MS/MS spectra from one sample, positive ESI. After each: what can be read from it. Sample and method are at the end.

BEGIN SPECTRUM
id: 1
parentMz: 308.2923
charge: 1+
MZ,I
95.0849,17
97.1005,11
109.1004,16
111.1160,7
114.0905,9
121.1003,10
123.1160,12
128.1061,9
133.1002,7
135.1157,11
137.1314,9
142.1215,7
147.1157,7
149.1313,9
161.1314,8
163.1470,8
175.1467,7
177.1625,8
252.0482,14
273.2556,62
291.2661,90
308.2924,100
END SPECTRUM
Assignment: Main product ions: 291.2661 C20H35O+, 273.2556 C20H33+, 135.1157 C10H15+, 123.1160 C9H15+, 109.1004 C8H13+, 95.0849 C7H11+. Composition C20H38NO+; not identified further. Eluted at 1380 s.

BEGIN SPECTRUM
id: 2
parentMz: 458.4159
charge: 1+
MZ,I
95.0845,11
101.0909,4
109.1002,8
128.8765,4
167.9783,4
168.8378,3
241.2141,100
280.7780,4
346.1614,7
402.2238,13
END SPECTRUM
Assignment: Main product ions: 241.2141 C15H29O2+, 109.1002 C8H13+, 95.0845 C7H11+. Composition C27H56NO4+; not identified further. Eluted at 2449 s.
Possible structures for C27H52O4 [M+NH4]+ (probability): 2-dodecanoyloxypropyl dodecanoate, CCCCCCCCCCCC(=O)OCC(C)OC(=O)CCCCCCCCCCC 0.43; 15-dodecanoyloxypentadecanoic acid, CCCCCCCCCCCC(=O)OCCCCCCCCCCCCCCC(=O)O 0.12; 3-dodecanoyloxypropyl dodecanoate, CCCCCCCCCCCC(=O)OCCCOC(=O)CCCCCCCCCCC 0.08; not listed 0.37

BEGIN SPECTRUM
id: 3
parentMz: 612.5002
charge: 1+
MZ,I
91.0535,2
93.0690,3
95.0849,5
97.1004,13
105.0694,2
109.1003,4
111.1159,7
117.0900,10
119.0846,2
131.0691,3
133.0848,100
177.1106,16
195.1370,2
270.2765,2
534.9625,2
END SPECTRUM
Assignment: Fragments: 117.0900 C6H13O2+, 111.1159 C8H15+, 97.1004 C7H13+. Ion C32H70NO9+, likely [M+NH4]+ of C32H66O9; structure open. Eluted at 1416 s.
Possible structures for C32H66O9 [M+NH4]+ (probability): CCCCCCCCCCCCCCCCOCCOCCOCCOCCOCCOCCOCCOCCO 0.50; not listed 0.50

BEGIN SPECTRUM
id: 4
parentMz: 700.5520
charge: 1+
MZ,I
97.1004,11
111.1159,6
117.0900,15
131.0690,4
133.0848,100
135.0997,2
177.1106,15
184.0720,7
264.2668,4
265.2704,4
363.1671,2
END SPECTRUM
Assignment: Fragment formulas: 177.1106 C8H17O4+, 133.0848 C6H13O3+. Ion C36H78NO11+, likely [M+NH4]+ of C36H74O11; structure open. Class: Organooxygen compounds. Eluted at 1366 s.
Possible structures for C36H74O11 [M+NH4]+ (probability): CCCCCCCCCCCCCCCCOCCOCCOCCOCCOCCOCCOCCOCCOCCOCCO 0.50; not listed 0.50

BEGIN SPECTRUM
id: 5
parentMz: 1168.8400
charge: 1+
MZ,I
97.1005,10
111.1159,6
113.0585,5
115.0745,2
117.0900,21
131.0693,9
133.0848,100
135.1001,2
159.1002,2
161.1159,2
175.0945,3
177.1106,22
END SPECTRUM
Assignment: Peaks explained: 177.1106 C8H17O4+, 133.0848 C6H13O3+, 117.0900 C6H13O2+, 97.1005 C7H13+. Ion C58H122NO21+, likely [M+NH4]+ of C58H118O21; structure open. Eluted at 1412 s.
Possible structures for C58H118O21 [M+NH4]+ (probability): CCCCCCCCCCCCCCCCCCOCCOCCOCCOCCOCCOCCOCCOCCOCCOCCOCCOCCOCCOCCOCCOCCOCCOCCOCCOCCO 0.49; not listed 0.51

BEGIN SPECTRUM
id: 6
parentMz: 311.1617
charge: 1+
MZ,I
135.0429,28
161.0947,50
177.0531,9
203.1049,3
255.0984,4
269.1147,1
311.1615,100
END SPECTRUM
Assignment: Main product ions: 203.1049 C13H15O2+, 177.0531 C10H9O3+, 161.0947 C11H13O+, 135.0429 C8H7O2+. Putatively Avobenzone (C20H22O3, [M+H]+): COc1ccc(C(=O)CC(=O)c2ccc(C(C)(C)C)cc2)cc1. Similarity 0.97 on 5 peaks. Eluted at 1151 s.

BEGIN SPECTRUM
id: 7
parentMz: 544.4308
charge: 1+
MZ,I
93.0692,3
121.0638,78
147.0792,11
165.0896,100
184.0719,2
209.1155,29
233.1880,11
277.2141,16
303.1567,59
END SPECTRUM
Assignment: Peaks explained: 165.0896 C10H13O2+, 121.0638 C8H9O+. Composition C34H58NO4+; not identified further. Eluted at 1896 s.

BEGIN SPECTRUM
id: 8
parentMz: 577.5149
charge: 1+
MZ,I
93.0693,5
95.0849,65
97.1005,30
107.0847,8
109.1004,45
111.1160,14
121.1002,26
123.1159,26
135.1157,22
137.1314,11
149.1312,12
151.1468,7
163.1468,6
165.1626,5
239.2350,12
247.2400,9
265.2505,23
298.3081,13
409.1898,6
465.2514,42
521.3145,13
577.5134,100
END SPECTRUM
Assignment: Peaks explained: 121.1002 C9H13+, 109.1004 C8H13+, 97.1005 C7H13+, 95.0849 C7H11+. Ion C37H69O4+, likely [M+H-H2O]+ of C37H70O5; structure open. Eluted at 2117 s.

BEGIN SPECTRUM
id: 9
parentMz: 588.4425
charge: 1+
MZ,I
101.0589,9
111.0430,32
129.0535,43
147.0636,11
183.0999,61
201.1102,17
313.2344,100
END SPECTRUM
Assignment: Main product ions: 313.2344 C18H33O4+, 183.0999 C10H15O3+, 129.0535 C6H9O3+, 111.0430 C6H7O2+. Ion C32H62NO8+, likely [M+NH4]+ of C32H58O8; structure open. Eluted at 1532 s.

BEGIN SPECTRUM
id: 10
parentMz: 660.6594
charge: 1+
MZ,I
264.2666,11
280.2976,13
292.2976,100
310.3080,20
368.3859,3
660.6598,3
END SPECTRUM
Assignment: Assigned ions: 310.3080 C20H40NO+, 292.2976 C20H38N+, 280.2976 C19H38N+, 264.2666 C18H34N+. Composition C44H86NO2+; not identified further. Eluted at 3785 s.

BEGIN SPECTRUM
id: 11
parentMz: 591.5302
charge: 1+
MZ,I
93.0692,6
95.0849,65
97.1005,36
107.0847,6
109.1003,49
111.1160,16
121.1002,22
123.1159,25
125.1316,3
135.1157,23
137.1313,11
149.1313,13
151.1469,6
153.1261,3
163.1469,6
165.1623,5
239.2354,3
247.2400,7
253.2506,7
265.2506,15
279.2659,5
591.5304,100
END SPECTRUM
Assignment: Main product ions: 123.1159 C9H15+, 109.1003 C8H13+, 97.1005 C7H13+, 95.0849 C7H11+. Composition C38H71O4+; not identified further. Eluted at 1611 s.

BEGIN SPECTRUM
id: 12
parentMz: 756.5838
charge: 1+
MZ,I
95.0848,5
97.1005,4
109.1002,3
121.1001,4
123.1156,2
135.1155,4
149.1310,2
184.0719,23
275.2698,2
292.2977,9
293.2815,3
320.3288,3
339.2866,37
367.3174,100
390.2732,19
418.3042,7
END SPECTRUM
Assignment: Fragment formulas: 367.3174 C23H43O3+, 339.2866 C21H39O3+, 184.0719 C5H15NO4P+. Composition C43H83NO7P+; not identified further. Eluted at 3167 s.

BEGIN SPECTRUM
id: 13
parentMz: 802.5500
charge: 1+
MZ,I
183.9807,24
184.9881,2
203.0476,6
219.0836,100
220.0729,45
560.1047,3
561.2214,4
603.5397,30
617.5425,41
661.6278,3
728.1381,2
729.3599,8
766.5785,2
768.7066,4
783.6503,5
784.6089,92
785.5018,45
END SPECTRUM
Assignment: [M+H]+ of PS 37:2, C43H80NO10P (rule-based lipid annotation). Eluted at 1796 s.

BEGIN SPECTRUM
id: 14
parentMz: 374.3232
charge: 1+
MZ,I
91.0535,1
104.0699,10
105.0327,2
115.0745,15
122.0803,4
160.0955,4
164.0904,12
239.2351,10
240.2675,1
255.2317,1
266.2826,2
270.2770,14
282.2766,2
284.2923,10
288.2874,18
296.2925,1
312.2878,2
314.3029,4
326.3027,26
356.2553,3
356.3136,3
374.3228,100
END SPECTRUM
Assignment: Main product ions: 326.3027 C20H40NO2+, 288.2874 C17H38NO2+, 270.2770 C17H36NO+, 164.0904 C6H14NO4+, 115.0745 C6H11O2+, 104.0699 C4H10NO2+. Best ion formula, uncertain: C21H44NO4+. Eluted at 1072 s.

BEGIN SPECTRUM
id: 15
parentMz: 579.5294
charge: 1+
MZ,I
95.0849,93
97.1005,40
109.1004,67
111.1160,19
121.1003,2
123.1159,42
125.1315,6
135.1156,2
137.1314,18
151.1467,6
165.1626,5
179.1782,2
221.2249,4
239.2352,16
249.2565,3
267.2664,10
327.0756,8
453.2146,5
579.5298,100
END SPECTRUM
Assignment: Main product ions: 123.1159 C9H15+, 109.1004 C8H13+, 97.1005 C7H13+, 95.0849 C7H11+. Composition C37H71O4+; not identified further. Eluted at 3436 s.

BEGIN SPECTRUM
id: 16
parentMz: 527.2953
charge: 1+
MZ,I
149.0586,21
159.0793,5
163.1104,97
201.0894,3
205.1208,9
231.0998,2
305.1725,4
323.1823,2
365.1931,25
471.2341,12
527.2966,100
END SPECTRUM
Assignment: Fragment formulas: 471.2341 C27H35O7+, 365.1931 C20H29O6+, 163.1104 C11H15O+, 149.0586 C9H9O2+. Best ion formula, uncertain: C31H43O7+. Eluted at 1657 s.

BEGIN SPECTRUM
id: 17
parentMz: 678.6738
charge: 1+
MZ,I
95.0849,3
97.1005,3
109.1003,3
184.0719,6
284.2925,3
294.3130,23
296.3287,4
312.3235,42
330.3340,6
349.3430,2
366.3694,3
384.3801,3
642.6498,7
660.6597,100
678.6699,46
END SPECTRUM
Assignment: Assigned ions: 660.6597 C44H86NO2+, 642.6498 C44H84NO+, 312.3235 C20H42NO+, 294.3130 C20H40N+. Ion C44H88NO3+, likely [M+H]+ of C44H87NO3; structure open. Eluted at 3666 s.

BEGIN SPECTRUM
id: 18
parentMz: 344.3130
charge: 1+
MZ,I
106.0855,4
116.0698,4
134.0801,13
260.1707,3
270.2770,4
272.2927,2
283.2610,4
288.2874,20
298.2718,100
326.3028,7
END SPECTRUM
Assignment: Peaks explained: 326.3028 C20H40NO2+, 298.2718 C18H36NO2+, 288.2874 C17H38NO2+, 134.0801 C5H12NO3+. Ion C20H42NO3+, likely [M+H]+ of C20H41NO3; structure open. Eluted at 1485 s.
Possible structures for C20H41NO3 [M+H]+ (probability): CCCCCCCCCCCCCCCCNC(C(=O)O)C(C)O 0.17; not listed 0.83

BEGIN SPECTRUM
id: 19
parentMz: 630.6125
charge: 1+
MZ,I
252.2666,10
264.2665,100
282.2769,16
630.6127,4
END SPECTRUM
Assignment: Level 3: Cer 18:1;O2/24:1 | C42H81NO3 | [M+H-H2O]+. Double-bond positions are not determined. Eluted at 3442 s.

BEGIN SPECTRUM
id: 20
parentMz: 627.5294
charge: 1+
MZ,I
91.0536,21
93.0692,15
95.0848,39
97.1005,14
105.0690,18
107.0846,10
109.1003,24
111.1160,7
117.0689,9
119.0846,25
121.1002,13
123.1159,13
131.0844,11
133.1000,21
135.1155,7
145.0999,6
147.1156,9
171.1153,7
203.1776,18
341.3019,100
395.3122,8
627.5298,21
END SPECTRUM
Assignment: Fragment formulas: 341.3019 C21H41O3+, 133.1000 C10H13+, 119.0846 C9H11+, 109.1003 C8H13+, 95.0848 C7H11+, 91.0536 C7H7+. Composition C41H71O4+; not identified further. Class: Glycerolipids. Eluted at 1720 s.

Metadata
Source: Homo sapiens
MS platform: LTQ Orbitrap Velos
Preparation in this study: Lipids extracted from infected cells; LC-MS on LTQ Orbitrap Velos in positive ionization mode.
Dose: MOI 5
Material: cells
Time: 72 h post-infection
Method: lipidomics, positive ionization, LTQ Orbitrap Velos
Treatment: icSARS-CoV delta ORF6 mutant infection
Strain: 2B4
Dataset: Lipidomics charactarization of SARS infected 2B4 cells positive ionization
Tags: proteomics
